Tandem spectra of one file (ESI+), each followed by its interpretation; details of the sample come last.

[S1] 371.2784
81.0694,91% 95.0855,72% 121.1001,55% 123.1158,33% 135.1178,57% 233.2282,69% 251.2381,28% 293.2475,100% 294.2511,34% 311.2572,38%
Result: Likely formula C21H38O5 ([M+H]+, ion C21H39O5+). Likely class: Fatty Acyls. Eluted at 413 s.
Assigned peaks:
81.0694 C6H9+
95.0855 C7H11+
121.1001 C9H13+
123.1158 C9H15+
135.1178 C10H15+
233.2282 C17H29+
251.2381 C17H31O+
293.2475 C19H33O2+ (C2H6O3 lost)
311.2572 C19H35O3+ (C2H4O2 lost)

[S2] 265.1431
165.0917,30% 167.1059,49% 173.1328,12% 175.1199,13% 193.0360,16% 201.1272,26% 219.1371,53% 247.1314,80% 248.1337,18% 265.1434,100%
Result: The ion is C15H21O4+. Eluted at 186 s.
Assigned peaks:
165.0917 C10H13O2+
167.1059 C10H15O2+ (C5H6O2 lost)
173.1328 C13H17+ (C2H4O4 lost)
201.1272 C14H17O+ (CH2O2 + H2O lost)
219.1371 C14H19O2+ (CH2O2 lost)
247.1314 C15H19O3+ (H2O lost)
265.1434 precursor

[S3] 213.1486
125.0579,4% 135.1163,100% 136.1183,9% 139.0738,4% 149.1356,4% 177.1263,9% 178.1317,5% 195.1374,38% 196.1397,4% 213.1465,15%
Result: Likely formula C12H20O3 ([M+H]+, ion C12H21O3+). Eluted at 148 s.
Assigned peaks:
135.1163 C10H15+ (C2H6O3 lost)
177.1263 C12H17O+ (2 H2O lost)
195.1374 C12H19O2+ (H2O lost)
213.1465 precursor
Chance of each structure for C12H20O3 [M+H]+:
cucurbic acid, CCC=CCC1C(O)CCC1CC(=O)O (49%)
CCC=CCC1CCC(O)C1CC(=O)O (4%)
CCCCCC12OC(=O)CC1CCC2O (3%)
none of these (44%)

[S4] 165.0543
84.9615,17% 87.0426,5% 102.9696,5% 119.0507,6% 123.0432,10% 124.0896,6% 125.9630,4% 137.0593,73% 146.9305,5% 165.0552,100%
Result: The ion is C9H9O3+. Eluted at 67 s.
Assigned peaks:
123.0432 C7H7O2+ (C2H2O lost)
137.0593 C8H9O2+ (CO lost)
165.0552 precursor

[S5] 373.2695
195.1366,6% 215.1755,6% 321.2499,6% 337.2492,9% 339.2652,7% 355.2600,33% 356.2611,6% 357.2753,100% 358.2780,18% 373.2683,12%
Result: C19H37N2O5+ fits the precursor and fragments; [M+H]+ of C19H36N2O5. Structure not assigned. Eluted at 318 s.
Assigned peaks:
195.1366 C12H19O2+
215.1755 C11H23N2O2+
337.2492 C19H33N2O3+ (2 H2O lost)
355.2600 C19H35N2O4+ (H2O lost)
373.2683 precursor

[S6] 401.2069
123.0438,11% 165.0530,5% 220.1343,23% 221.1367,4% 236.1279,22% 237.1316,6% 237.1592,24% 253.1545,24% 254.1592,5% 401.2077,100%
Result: Likely formula C22H28N2O5 ([M+H]+, ion C22H29N2O5+). Likely class: Phenols. Eluted at 165 s.
Assigned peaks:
123.0438 C7H7O2+
220.1343 C13H18NO2+
236.1279 C13H18NO3+
237.1592 C13H21N2O2+
253.1545 C13H21N2O3+
Chance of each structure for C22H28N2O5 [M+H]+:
O=C(CCc1ccc(O)cc1)NCCCCNC(=O)CCc1ccc(O)c(O)c1 (in silico) (22%)
none of these (78%)

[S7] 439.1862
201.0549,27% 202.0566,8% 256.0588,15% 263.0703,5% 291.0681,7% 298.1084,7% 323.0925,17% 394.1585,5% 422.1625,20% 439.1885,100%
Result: The ion is C24H27N2O6+. Eluted at 163 s.
Assigned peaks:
201.0549 C12H9O3+
256.0588 C14H10NO4+
263.0703 C17H11O3+
298.1084 C17H16NO4+
323.0925 C19H15O5+
422.1625 C24H24NO6+ (NH3 lost)
439.1885 precursor

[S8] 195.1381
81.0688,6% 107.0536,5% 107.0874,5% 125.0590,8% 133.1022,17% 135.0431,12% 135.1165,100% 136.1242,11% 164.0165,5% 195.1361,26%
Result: The ion is C12H19O2+. Eluted at 148 s.
Assigned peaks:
81.0688 C6H9+
125.0590 C7H9O2+ (C5H10 lost)
133.1022 C10H13+ (C2H6O2 lost)
135.1165 C10H15+ (C2H4O2 lost)
195.1361 precursor

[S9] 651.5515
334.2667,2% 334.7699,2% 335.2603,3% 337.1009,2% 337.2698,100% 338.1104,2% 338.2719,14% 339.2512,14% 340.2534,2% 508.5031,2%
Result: The ion is C38H76NaO6+. Likely class: Fatty Acyls. Eluted at 396 s.
Assigned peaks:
337.2698 C19H38NaO3+

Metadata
Organism: Homo sapiens
Acquired on: impact
Study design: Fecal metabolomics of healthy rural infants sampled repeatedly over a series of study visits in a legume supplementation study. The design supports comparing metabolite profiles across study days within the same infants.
Sample: clinical group: healthy; method: C18 reverse phase, ESI positive, Maxis Impact HD; time: day 18; extract: ethanol-water (9:1); material: feces
Study: Malawi Legume Study
Tags: Stool, metabolomics
